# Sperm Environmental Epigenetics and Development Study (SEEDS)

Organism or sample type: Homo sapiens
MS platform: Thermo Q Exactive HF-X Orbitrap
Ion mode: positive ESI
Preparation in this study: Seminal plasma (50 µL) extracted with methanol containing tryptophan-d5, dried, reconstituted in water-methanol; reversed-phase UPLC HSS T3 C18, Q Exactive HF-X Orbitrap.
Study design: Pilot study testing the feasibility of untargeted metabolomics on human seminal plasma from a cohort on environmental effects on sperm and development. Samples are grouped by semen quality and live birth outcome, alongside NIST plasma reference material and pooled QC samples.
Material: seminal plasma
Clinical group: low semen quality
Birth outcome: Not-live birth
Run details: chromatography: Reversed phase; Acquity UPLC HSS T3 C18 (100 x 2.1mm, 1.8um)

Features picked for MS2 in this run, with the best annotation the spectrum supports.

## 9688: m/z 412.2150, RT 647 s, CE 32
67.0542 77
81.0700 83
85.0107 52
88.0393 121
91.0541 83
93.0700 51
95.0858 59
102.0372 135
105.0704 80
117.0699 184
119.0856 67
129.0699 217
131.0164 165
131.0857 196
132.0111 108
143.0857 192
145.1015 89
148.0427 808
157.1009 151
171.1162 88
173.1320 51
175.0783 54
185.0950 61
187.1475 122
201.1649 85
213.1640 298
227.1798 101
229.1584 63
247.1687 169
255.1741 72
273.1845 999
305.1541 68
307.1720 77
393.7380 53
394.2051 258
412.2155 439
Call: Ion formula C21H34NO5S+; adduct and structure open. (p = 0.99).
Peak formulas, by exact mass: 412.2155 precursor | 394.2051 C21H32NO4S+ (H2O lost) | 307.1720 C18H27O2S+ | 273.1845 C18H25O2+ | 255.1741 C18H23O+ | 247.1687 C16H23O2+ | 229.1584 C16H21O+ | 227.1798 C17H23+ | 213.1640 C16H21+ | 201.1649 C15H21+ | 187.1475 C14H19+ | 175.0783 C8H15O2S+ | 173.1320 C13H17+ | 171.1162 C13H15+ | 157.1009 C12H13+ | 148.0427 C5H10NO2S+ | 145.1015 C11H13+ | 143.0857 C11H11+ | 132.0111 C4H6NO2S+ | 131.0857 C10H11+ | 131.0164 C5H7O2S+ | 129.0699 C10H9+ | 119.0856 C9H11+ | 117.0699 C9H9+ | 105.0704 C8H9+ | 102.0372 C4H8NS+ | 95.0858 C7H11+ | 93.0700 C7H9+ | 91.0541 C7H7+ | 88.0393 C3H6NO2+ | 85.0107 C4H5S+ | 81.0700 C6H9+ | 67.0542 C5H7+

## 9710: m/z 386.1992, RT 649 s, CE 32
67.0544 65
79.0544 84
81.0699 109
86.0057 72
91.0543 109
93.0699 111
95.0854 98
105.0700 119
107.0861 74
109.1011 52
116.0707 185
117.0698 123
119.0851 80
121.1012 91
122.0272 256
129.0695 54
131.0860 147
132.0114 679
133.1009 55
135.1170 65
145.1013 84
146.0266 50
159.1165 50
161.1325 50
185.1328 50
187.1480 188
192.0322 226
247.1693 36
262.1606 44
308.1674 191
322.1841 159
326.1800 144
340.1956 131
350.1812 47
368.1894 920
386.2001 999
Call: Tentative composition C19H32NO5S+. (p = 0.77).
Peak formulas, by exact mass: 386.2001 precursor | 368.1894 C19H30NO4S+ (H2O lost) | 340.1956 C18H30NO3S+ (CH2O2 lost) | 322.1841 C18H28NO2S+ (CH2O2 + H2O lost) | 308.1674 C17H26NO2S+ (C2H6O3 lost) | 192.0322 C6H10NO4S+ | 187.1480 C14H19+ | 185.1328 C14H17+ | 161.1325 C12H17+ | 159.1165 C12H15+ | 146.0266 C5H8NO2S+ | 145.1013 C11H13+ | 135.1170 C10H15+ | 133.1009 C10H13+ | 132.0114 C4H6NO2S+ | 131.0860 C10H11+ | 129.0695 C10H9+ | 122.0272 C3H8NO2S+ | 121.1012 C9H13+ | 119.0851 C9H11+ | 117.0698 C9H9+ | 116.0707 C5H10NO2+ | 109.1011 C8H13+ | 107.0861 C8H11+ | 105.0700 C8H9+ | 95.0854 C7H11+ | 93.0699 C7H9+ | 91.0543 C7H7+ | 86.0057 C3H4NS+ | 81.0699 C6H9+ | 79.0544 C6H7+ | 67.0544 C5H7+

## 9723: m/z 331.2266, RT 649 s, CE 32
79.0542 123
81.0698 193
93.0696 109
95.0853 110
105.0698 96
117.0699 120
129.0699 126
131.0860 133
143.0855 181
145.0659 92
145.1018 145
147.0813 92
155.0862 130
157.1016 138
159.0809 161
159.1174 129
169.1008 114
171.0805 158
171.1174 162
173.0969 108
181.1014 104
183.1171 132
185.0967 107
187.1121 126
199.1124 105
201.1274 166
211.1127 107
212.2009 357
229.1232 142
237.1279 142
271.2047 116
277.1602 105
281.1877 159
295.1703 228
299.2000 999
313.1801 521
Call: Ion formula C21H31O3+; adduct and structure open. (p = 1.00).
Peak formulas, by exact mass: 299.2000 C20H27O2+ (CH4O lost) | 229.1232 C15H17O2+ | 201.1274 C14H17O+ | 199.1124 C14H15O+ | 187.1121 C13H15O+ | 185.0967 C13H13O+ | 183.1171 C14H15+ | 181.1014 C14H13+ | 173.0969 C12H13O+ | 171.1174 C13H15+ | 171.0805 C12H11O+ | 169.1008 C13H13+ | 159.1174 C12H15+ | 159.0809 C11H11O+ | 157.1016 C12H13+ | 155.0862 C12H11+ | 147.0813 C10H11O+ | 145.1018 C11H13+ | 145.0659 C10H9O+ | 143.0855 C11H11+ | 131.0860 C10H11+ | 129.0699 C10H9+ | 117.0699 C9H9+ | 105.0698 C8H9+ | 95.0853 C7H11+ | 93.0696 C7H9+ | 81.0698 C6H9+ | 79.0542 C6H7+

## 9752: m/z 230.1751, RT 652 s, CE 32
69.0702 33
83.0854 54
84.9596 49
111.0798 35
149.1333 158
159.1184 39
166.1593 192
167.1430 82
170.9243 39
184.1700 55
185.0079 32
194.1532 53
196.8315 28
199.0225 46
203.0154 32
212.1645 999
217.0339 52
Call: Ion C12H24NO3+, likely [M+H]+ of C12H23NO3; structure open. Likely class: Fatty Acyls. (p = 0.95).
Peak formulas, by exact mass: 212.1645 C12H22NO2+ (H2O lost) | 194.1532 C12H20NO+ (2 H2O lost) | 184.1700 C11H22NO+ (CH2O2 lost) | 167.1430 C11H19O+ (CH5NO2 lost) | 166.1593 C11H20N+ (CH2O2 + H2O lost) | 149.1333 C11H17+ (CH7NO3 lost) | 83.0854 C6H11+
Candidates for C12H23NO3 [M+H]+, with the chance of each: 12-amino-12-oxododecanoic acid, NC(=O)CCCCCCCCCCC(=O)O (in silico), p=0.21 | something else, p=0.79

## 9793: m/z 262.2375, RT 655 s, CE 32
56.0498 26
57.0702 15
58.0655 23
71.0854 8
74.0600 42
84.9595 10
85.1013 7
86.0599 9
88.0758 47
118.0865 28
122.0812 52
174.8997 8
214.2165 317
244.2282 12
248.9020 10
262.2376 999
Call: Ion formula C14H32NO3+; adduct and structure open. (p = 0.98).
Peak formulas, by exact mass: 262.2376 precursor | 214.2165 C13H28NO+ (CH4O2 lost) | 122.0812 C4H12NO3+ | 118.0865 C5H12NO2+ | 88.0758 C4H10NO+ | 74.0600 C3H8NO+ | 58.0655 C3H8N+ | 57.0702 C4H9+ | 56.0498 C3H6N+

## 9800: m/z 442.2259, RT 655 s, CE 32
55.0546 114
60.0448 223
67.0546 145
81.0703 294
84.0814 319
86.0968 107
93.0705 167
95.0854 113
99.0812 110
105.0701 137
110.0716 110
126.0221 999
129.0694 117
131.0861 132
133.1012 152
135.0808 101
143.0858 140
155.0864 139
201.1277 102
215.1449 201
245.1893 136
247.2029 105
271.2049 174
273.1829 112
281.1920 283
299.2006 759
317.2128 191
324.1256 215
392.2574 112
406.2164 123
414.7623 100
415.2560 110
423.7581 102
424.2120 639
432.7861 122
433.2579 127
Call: Ion formula C22H36NO6S+; adduct and structure open. (p = 0.97).
Peak formulas, by exact mass: 324.1256 C16H22NO4S+ | 299.2006 C20H27O2+ | 271.2049 C19H27O+ | 245.1893 C17H25O+ | 201.1277 C14H17O+ | 155.0864 C12H11+ | 143.0858 C11H11+ | 135.0808 C9H11O+ | 133.1012 C10H13+ | 131.0861 C10H11+ | 129.0694 C10H9+ | 126.0221 C2H8NO3S+ | 105.0701 C8H9+ | 99.0812 C6H11O+ | 95.0854 C7H11+ | 93.0705 C7H9+ | 86.0968 C5H12N+ | 84.0814 C5H10N+ | 81.0703 C6H9+ | 67.0546 C5H7+ | 60.0448 C2H6NO+ | 55.0546 C4H7+
Candidates for C22H37NO7S [M+H-H2O]+, with the chance of each: CCCCCC(O)C=CC1C(O)CC(=O)C1CC=CCCCC(=O)NCCS(=O)(=O)O, p=0.18 | something else, p=0.82

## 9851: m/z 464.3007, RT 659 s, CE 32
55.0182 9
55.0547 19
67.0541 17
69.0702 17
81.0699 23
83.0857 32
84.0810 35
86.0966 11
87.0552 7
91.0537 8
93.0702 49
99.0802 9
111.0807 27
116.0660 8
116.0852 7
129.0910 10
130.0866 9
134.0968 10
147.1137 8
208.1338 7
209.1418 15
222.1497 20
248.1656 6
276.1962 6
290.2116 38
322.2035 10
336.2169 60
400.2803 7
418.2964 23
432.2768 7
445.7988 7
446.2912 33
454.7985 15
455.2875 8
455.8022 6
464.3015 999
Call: Ion formula C26H42NO6+; adduct and structure open. (p = 0.97).
Peak formulas, by exact mass: 464.3015 precursor | 446.2912 C26H40NO5+ (H2O lost) | 418.2964 C25H40NO4+ (CH2O2 lost) | 336.2169 C19H30NO4+ | 290.2116 C18H28NO2+ | 276.1962 C17H26NO2+ | 248.1656 C15H22NO2+ | 222.1497 C13H20NO2+ | 209.1418 C12H19NO2+• | 208.1338 C12H18NO2+ | 134.0968 C9H12N+ | 130.0866 C6H12NO2+ | 129.0910 C7H13O2+ | 111.0807 C7H11O+ | 99.0802 C6H11O+ | 93.0702 C7H9+ | 91.0537 C7H7+ | 86.0966 C5H12N+ | 84.0810 C5H10N+ | 83.0857 C6H11+ | 81.0699 C6H9+ | 69.0702 C5H9+ | 67.0541 C5H7+ | 55.0547 C4H7+ | 55.0182 C3H3O+

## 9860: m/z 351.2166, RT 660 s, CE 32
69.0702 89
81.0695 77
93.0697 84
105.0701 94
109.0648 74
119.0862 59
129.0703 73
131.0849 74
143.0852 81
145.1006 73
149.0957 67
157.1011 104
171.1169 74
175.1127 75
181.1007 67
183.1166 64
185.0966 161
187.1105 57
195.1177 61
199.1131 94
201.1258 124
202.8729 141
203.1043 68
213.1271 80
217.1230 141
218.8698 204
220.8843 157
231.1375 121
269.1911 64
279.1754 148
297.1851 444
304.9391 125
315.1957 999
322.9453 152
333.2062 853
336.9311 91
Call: Unknown.

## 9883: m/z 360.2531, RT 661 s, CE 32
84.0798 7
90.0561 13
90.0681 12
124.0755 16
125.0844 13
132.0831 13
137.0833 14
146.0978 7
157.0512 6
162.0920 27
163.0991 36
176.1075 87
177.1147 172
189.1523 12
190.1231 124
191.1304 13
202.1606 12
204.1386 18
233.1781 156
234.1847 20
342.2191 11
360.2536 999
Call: Ion formula C22H34NO3+; adduct and structure open. (p = 0.90).
Peak formulas, by exact mass: 360.2536 precursor | 234.1847 C15H24NO+ | 233.1781 C15H23NO+• | 204.1386 C13H18NO+ | 190.1231 C12H16NO+ | 176.1075 C11H14NO+ | 163.0991 C10H13NO+• | 162.0920 C10H12NO+ | 124.0755 C7H10NO+

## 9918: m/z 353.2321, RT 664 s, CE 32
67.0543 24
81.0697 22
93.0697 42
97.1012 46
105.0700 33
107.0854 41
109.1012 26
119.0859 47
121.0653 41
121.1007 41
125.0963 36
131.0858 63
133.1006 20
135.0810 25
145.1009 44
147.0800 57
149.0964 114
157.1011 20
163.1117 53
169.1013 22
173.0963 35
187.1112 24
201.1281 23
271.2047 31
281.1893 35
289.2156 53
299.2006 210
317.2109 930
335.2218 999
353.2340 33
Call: Ion formula C20H33O5+; adduct and structure open. (p = 1.00).
Peak formulas, by exact mass: 353.2340 precursor | 335.2218 C20H31O4+ (H2O lost) | 317.2109 C20H29O3+ (2 H2O lost) | 299.2006 C20H27O2+ (3 H2O lost) | 289.2156 C19H29O2+ (CH2O2 + H2O lost) | 163.1117 C11H15O+ | 149.0964 C10H13O+ | 147.0800 C10H11O+ | 145.1009 C11H13+ | 131.0858 C10H11+ | 121.1007 C9H13+ | 121.0653 C8H9O+ | 119.0859 C9H11+ | 107.0854 C8H11+ | 97.1012 C7H13+ | 93.0697 C7H9+

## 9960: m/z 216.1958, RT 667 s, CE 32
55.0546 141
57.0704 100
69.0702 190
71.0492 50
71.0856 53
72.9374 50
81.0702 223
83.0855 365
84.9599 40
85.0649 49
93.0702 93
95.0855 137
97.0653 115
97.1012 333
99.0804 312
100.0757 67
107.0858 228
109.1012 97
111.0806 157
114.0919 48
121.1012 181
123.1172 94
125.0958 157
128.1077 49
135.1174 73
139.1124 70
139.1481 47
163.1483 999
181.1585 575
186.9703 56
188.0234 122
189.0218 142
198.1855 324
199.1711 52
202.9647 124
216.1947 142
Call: Ion formula C12H26NO2+; adduct and structure open. (p = 1.00).
Peak formulas, by exact mass: 216.1947 precursor | 198.1855 C12H24NO+ (H2O lost) | 181.1585 C12H21O+ (H2O + NH3 lost) | 163.1483 C12H19+ (2 H2O + NH3 lost) | 139.1481 C10H19+ (C2H7NO2 lost) | 139.1124 C9H15O+ (C3H11NO lost) | 135.1174 C10H15+ (C2H11NO2 lost) | 128.1077 C7H14NO+ (C5H12O lost) | 123.1172 C9H15+ (C3H11NO2 lost) | 121.1012 C9H13+ (C3H13NO2 lost) | 114.0919 C6H12NO+ | 111.0806 C7H11O+ | 109.1012 C8H13+ | 107.0858 C8H11+ | 100.0757 C5H10NO+ | 99.0804 C6H11O+ | 97.1012 C7H13+ | 97.0653 C6H9O+ | 95.0855 C7H11+ | 93.0702 C7H9+ | 85.0649 C5H9O+ | 83.0855 C6H11+ | 81.0702 C6H9+ | 71.0856 C5H11+ | 71.0492 C4H7O+ | 69.0702 C5H9+ | 57.0704 C4H9+ | 55.0546 C4H7+

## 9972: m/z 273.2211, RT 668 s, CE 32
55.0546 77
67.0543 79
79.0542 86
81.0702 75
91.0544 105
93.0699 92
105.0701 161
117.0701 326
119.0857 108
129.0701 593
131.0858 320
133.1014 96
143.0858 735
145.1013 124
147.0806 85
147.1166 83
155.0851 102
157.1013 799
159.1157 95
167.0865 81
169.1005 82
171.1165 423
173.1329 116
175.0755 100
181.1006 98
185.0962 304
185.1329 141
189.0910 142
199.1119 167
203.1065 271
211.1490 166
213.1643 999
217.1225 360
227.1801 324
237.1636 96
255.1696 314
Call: Ion formula C19H29O+; adduct and structure open. (p = 0.91).
Peak formulas, by exact mass: 227.1801 C17H23+ (C2H6O lost) | 213.1643 C16H21+ (C3H8O lost) | 211.1490 C16H19+ (C3H10O lost) | 185.1329 C14H17+ (C5H12O lost) | 173.1329 C13H17+ | 171.1165 C13H15+ | 157.1013 C12H13+ | 147.1166 C11H15+ | 147.0806 C10H11O+ | 145.1013 C11H13+ | 143.0858 C11H11+ | 133.1014 C10H13+ | 131.0858 C10H11+ | 129.0701 C10H9+ | 119.0857 C9H11+ | 117.0701 C9H9+ | 105.0701 C8H9+ | 93.0699 C7H9+ | 91.0544 C7H7+ | 81.0702 C6H9+ | 79.0542 C6H7+ | 67.0543 C5H7+ | 55.0546 C4H7+

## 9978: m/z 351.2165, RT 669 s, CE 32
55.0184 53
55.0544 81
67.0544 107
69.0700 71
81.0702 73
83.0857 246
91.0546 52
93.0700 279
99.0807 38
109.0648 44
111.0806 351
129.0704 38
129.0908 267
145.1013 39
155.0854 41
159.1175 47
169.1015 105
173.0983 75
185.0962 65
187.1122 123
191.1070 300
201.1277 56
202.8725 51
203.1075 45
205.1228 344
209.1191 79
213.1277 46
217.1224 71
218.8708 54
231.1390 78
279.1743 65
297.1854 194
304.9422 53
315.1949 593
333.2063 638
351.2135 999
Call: Unassigned.

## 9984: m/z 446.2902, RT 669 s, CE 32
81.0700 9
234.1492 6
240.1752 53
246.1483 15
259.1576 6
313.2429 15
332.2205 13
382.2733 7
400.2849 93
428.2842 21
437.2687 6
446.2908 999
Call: Ion formula C26H40NO5+; adduct and structure open. (p = 1.00).
Peak formulas, by exact mass: 446.2908 precursor | 400.2849 C25H38NO3+ (CH2O2 lost) | 382.2733 C25H36NO2+ (CH2O2 + H2O lost) | 246.1483 C15H20NO2+ | 240.1752 C17H22N+ | 234.1492 C14H20NO2+ | 81.0700 C6H9+

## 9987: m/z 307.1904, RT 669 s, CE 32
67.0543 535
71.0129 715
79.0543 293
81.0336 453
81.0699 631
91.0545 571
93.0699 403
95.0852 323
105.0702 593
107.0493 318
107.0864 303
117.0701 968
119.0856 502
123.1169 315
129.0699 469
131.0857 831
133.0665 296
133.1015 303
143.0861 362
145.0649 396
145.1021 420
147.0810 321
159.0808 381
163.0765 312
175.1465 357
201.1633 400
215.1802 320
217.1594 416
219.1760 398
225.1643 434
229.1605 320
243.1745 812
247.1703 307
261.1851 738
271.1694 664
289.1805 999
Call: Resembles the [M+H-H2O]+ spectrum of Prostaglandin E2 (CCCCCC(O)C=CC1C(O)CC(=O)C1CC=CCCCC(=O)O, m/z 335.2217); the precursor differs by -C2H4. Ion formula C18H27O4+. The scaffold is a hypothesis.
Peak formulas, by exact mass: 289.1805 C18H25O3+ (H2O lost) | 271.1694 C18H23O2+ (2 H2O lost) | 243.1745 C17H23O+ (CH2O2 + H2O lost) | 217.1594 C15H21O+ (C3H6O3 lost) | 201.1633 C15H21+ | 147.0810 C10H11O+ | 145.1021 C11H13+ | 145.0649 C10H9O+ | 143.0861 C11H11+ | 133.1015 C10H13+ | 131.0857 C10H11+ | 129.0699 C10H9+ | 119.0856 C9H11+ | 117.0701 C9H9+ | 107.0864 C8H11+ | 107.0493 C7H7O+ | 105.0702 C8H9+ | 95.0852 C7H11+ | 93.0699 C7H9+ | 91.0545 C7H7+ | 81.0699 C6H9+ | 79.0543 C6H7+ | 71.0129 C3H3O2+ | 67.0543 C5H7+

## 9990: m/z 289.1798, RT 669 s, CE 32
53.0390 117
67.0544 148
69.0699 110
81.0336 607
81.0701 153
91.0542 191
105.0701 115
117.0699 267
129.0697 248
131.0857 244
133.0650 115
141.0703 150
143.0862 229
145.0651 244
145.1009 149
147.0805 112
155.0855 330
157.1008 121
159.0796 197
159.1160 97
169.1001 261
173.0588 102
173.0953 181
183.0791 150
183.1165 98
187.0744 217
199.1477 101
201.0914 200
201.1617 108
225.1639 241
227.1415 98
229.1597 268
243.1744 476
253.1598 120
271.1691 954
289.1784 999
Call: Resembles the [M+H-2H2O]+ spectrum of Arbaprostil (CCCCCC(C)(O)C=CC1C(O)CC(=O)C1CC=CCCCC(=O)O, m/z 331.2268); the precursor differs by -C3H6. That gives C18H25O3+. Treat the relationship as a lead only. Possibly an in-source product of 9987.
Peak formulas, by exact mass: 289.1784 precursor | 271.1691 C18H23O2+ (H2O lost) | 253.1598 C18H21O+ (2 H2O lost) | 229.1597 C16H21O+ (C2H4O2 lost) | 225.1639 C17H21+ (CH2O2 + H2O lost) | 201.0914 C13H13O2+ (C5H12O lost) | 199.1477 C15H19+ (C3H6O3 lost) | 173.0953 C12H13O+ | 157.1008 C12H13+ | 155.0855 C12H11+ | 145.1009 C11H13+ | 145.0651 C10H9O+ | 143.0862 C11H11+ | 131.0857 C10H11+ | 129.0697 C10H9+ | 117.0699 C9H9+ | 105.0701 C8H9+ | 91.0542 C7H7+ | 81.0701 C6H9+ | 81.0336 C5H5O+ | 69.0699 C5H9+ | 67.0544 C5H7+ | 53.0390 C4H5+

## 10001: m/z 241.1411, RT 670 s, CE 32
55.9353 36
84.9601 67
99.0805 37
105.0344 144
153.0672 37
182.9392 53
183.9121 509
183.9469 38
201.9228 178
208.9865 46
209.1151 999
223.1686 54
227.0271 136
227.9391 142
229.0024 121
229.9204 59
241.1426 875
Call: Unassigned.

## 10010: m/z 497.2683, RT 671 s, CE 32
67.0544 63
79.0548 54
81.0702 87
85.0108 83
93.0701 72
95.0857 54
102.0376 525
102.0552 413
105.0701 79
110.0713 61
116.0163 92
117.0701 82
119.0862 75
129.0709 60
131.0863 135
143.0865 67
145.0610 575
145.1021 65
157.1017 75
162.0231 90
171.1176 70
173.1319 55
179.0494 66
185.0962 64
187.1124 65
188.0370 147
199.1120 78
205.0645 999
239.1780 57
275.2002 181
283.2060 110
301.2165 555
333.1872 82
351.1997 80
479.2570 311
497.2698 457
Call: Ion formula C25H41N2O6S+; adduct and structure open. (p = 0.94).
Peak formulas, by exact mass: 497.2698 precursor | 479.2570 C25H39N2O5S+ (H2O lost) | 351.1997 C20H31O3S+ | 301.2165 C20H29O2+ | 283.2060 C20H27O+ | 275.2002 C18H27O2+ | 199.1120 C14H15O+ | 187.1124 C13H15O+ | 185.0962 C13H13O+ | 173.1319 C13H17+ | 171.1176 C13H15+ | 157.1017 C12H13+ | 145.1021 C11H13+ | 145.0610 C5H9N2O3+ | 143.0865 C11H11+ | 131.0863 C10H11+ | 129.0709 C10H9+ | 119.0862 C9H11+ | 117.0701 C9H9+ | 116.0163 C4H6NOS+ | 105.0701 C8H9+ | 102.0552 C4H8NO2+ | 102.0376 C4H8NS+ | 95.0857 C7H11+ | 93.0701 C7H9+ | 85.0108 C4H5S+ | 81.0702 C6H9+ | 79.0548 C6H7+ | 67.0544 C5H7+
Candidates, with the chance of each: LTD4, CCCCCC=CCC=CC=CC=CC(SCC(N)C(=O)NCC(=O)O)C(O)CCCC(=O)O as [M+H]+, p=0.10 | 14,15-HxA3-D(11S), CCCCCC(O)C(C=CC(O)CC=CCC=CCCCC(=O)O)SCC(N)C(=O)NCC(=O)O as [M+H-H2O]+, p=0.03 | something else, p=0.87
